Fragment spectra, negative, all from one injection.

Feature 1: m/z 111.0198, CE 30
40.019:2 41.015:15 41.999:59[CNO-] 55.019:2 59.014:4 65.998:2 66.010:4 66.035:6 67.019:39 67.030:9[C3H3N2-] 68.014:12[C3H2NO-] 68.025:18 69.009:8[C2HN2O-] 73.911:2 79.957:4 80.965:3 82.030:4 83.051:2 84.009:5[C3H2NO2-] 84.020:5 97.064:2 111.020:100[precursor]
Interpretation: Ion formula C4H3N2O2-; adduct and structure open. Confidence 1.00. It comes off at 0.6 min.

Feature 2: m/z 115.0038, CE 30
41.003:4 41.999:9 59.014:3 68.996:34 69.999:20 70.030:10 71.014:100[C3H3O2-] 71.050:9 85.030:7 96.977:4 97.030:14 97.932:3 99.926:3 115.004:39[precursor]
Interpretation: Ion formula C4H3O4-; adduct and structure open. Confidence 1.00. It comes off at 0.6 min.

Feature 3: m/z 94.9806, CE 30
76.970:80[CHO2S-] 77.970:8 78.967:2 94.981:100[precursor]
Interpretation: Ion formula CH3O3S-; adduct and structure open. May be an in-source fragment. Confidence 0.96. It comes off at 0.7 min.

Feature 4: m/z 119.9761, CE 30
61.988:3 66.010:3 73.030:1 76.970:8[CHO2S-] 79.957:31 89.966:2[CNO2S-] 93.021:16 94.980:4 119.976:100[precursor]
Interpretation: Ion formula C2H2NO3S-; adduct and structure open. Confidence 0.99. It comes off at 0.7 min.

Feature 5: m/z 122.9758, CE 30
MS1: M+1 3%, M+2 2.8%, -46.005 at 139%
41.999:2 64.970:2[HO2S-] 79.957:30 94.981:36[CH3O3S-] 122.976:100[precursor]
Interpretation: Ion formula C2H3O4S-; adduct and structure open. Likely class: Organic sulfonic acids and derivatives. Confidence 1.00. It comes off at 0.7 min.

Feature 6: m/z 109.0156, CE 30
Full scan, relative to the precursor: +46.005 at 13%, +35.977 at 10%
41.015:10 41.999:13[CNO-] 53.995:7 66.010:52 109.016:100[precursor]
Interpretation: Ion formula C3HN4O-; adduct and structure open. Confidence 0.97. It comes off at 0.7 min.

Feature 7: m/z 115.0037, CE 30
41.999:5 70.030:6 71.014:100[C3H3O2-] 71.050:7 97.030:4 99.926:3 115.004:27[precursor]
Interpretation: Ion formula C4H3O4-; adduct and structure open. Confidence 1.00. It comes off at 0.7 min.

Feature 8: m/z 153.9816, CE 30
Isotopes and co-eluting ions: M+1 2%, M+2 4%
45.993:6 66.035:4 79.957:5 80.965:100[HO3S-] 110.025:3 153.982:16[precursor]
Interpretation: Ion C2H4NO5S-, likely [M-H]- of C2H5NO5S; structure open. Likely class: Organic sulfonic acids and derivatives. Confidence 0.99. It comes off at 0.7 min.
Chance of each structure for C2H5NO5S [M-H]-: 2-nitroethanesulfonic acid, O=[N+]([O-])CCS(=O)(=O)O, p=0.58; something else, p=0.42

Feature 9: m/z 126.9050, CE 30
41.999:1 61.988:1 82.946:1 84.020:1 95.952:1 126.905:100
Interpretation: No annotation. It comes off at 0.7 min.

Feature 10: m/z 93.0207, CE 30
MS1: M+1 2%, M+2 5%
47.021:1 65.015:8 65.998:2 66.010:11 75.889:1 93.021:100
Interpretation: Ion C3HN4-, likely [M-H]- of C3H2N4; structure open. Confidence 0.98. It comes off at 0.8 min.
Chance of each structure for C3H2N4 [M-H]-: 2H-triazole-4-carbonitrile, N#Cc1cn[nH]n1, p=0.12; 1H-1,2,4-triazole-5-carbonitrile, N#Cc1ncn[nH]1, p=0.12; hydrazonomalononitrile, N#CC(C#N)=NN, p=0.03; something else, p=0.73

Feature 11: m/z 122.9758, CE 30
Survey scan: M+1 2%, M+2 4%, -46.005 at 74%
59.014:2[C2H3O2-] 64.970:2[HO2S-] 79.957:32 94.981:42[CH3O3S-] 122.976:100[precursor]
Interpretation: Ion formula C2H3O4S-; adduct and structure open. Likely class: Organic sulfonic acids and derivatives. Confidence 1.00. It comes off at 0.8 min.

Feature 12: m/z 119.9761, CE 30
41.014:2 60.975:2[CHOS-] 61.988:1 65.014:1 66.010:4 73.029:2 76.970:23[CHO2S-] 77.970:2 79.957:35 80.917:3 89.024:2 89.965:3[CNO2S-] 93.021:25 94.981:3 101.006:4 119.976:100[precursor]
Interpretation: Ion C2H2NO3S-, likely [M-H]- of C2H3NO3S; structure open. Confidence 0.93. It comes off at 0.8 min.
Chance of each structure for C2H3NO3S [M-H]-: cyanomethanesulfonic acid, N#CCS(=O)(=O)O, p=0.42; N-(oxomethylidene)methanesulfonamide, CS(=O)(=O)N=C=O, p=0.07; methyl azanylidynemethanesulfonate, COS(=O)(=O)C#N, p=0.07; 1H-azirine-2-sulfonic acid, O=S(=O)(O)C1=CN1, p=0.04; something else, p=0.40

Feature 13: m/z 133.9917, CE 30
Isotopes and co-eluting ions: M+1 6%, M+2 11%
66.010:8 79.957:100 80.965:78[HO3S-] 93.020:4 108.032:3 133.992:32[precursor]
Interpretation: Ion C3H4NO3S-, likely [M-H]- of C3H5NO3S; structure open. Confidence 0.98. It comes off at 0.8 min.

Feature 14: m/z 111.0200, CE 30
41.015:14 41.999:62[CNO-] 55.019:4[C3H3O-] 59.014:4 64.007:5 65.998:2 66.035:7 67.030:9[C3H3N2-] 68.014:12[C3H2NO-] 68.025:29 69.009:7[C2HN2O-] 79.957:3 80.965:4 82.030:3 83.050:6 84.009:3[C3H2NO2-] 84.020:6 84.046:2 85.004:4[C2HN2O2-] 111.020:100[precursor]
Interpretation: Ion formula C4H3N2O2-; adduct and structure open. Confidence 1.00. It comes off at 0.8 min.

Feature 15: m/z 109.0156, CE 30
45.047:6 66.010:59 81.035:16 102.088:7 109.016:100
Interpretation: Ion C3HN4O-, likely [M-H]- of C3H2N4O; structure open. Confidence 0.90. It comes off at 0.8 min.

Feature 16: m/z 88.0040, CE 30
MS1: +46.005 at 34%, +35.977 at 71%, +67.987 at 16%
41.999:25[CNO-] 44.014:35[CH2NO-] 76.953:14 88.004:100[precursor]
Interpretation: Ion formula C2H2NO3-; adduct and structure open. Confidence 1.00. It comes off at 0.8 min.

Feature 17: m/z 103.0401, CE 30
40.019:4 41.999:8 57.035:4[C3H5O-] 59.014:100[C2H3O2-] 60.009:42 61.988:15 73.030:6[C3H5O2-] 76.007:6 103.040:17[precursor]
Interpretation: Ion formula C4H7O3-; adduct and structure open. Confidence 1.00. It comes off at 0.8 min.

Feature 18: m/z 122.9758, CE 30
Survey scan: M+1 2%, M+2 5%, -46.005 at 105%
44.998:1 59.014:2 64.970:2[HO2S-] 79.957:32 81.046:1 94.981:41[CH3O3S-] 122.976:100[precursor]
Interpretation: Ion formula C2H3O4S-; adduct and structure open. Confidence 1.00. It comes off at 0.9 min.

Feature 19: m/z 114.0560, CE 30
68.996:6 71.014:100[C3H3O2-]
Interpretation: Ion formula C5H8NO2-; adduct and structure open. Confidence 1.00. It comes off at 0.9 min.

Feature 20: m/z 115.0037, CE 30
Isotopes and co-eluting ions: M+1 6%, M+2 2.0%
71.014:100[C3H3O2-] 115.004:17[precursor]
Interpretation: Ion formula C4H3O4-; adduct and structure open. Confidence 1.00. It comes off at 0.9 min.

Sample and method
Mass spectrometer: Thermo Orbitrap Exploris 120
Study design: Untargeted metabolomics of wild-type and CRISPR TIGAR-knockout HT-29 Cl.16E goblet-like colon cells grown in bicarbonate-free DMEM with dialyzed serum. The design compares knockout with wild type, three biological replicates each, to see effects on the pentose phosphate pathway.
Run type: pooled QC
Sample: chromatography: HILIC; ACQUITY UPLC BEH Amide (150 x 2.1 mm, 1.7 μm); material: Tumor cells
Study: Comparative Untargeted Metabolomics of TIGAR-Knockout and Control HT29 CL.16E Cells
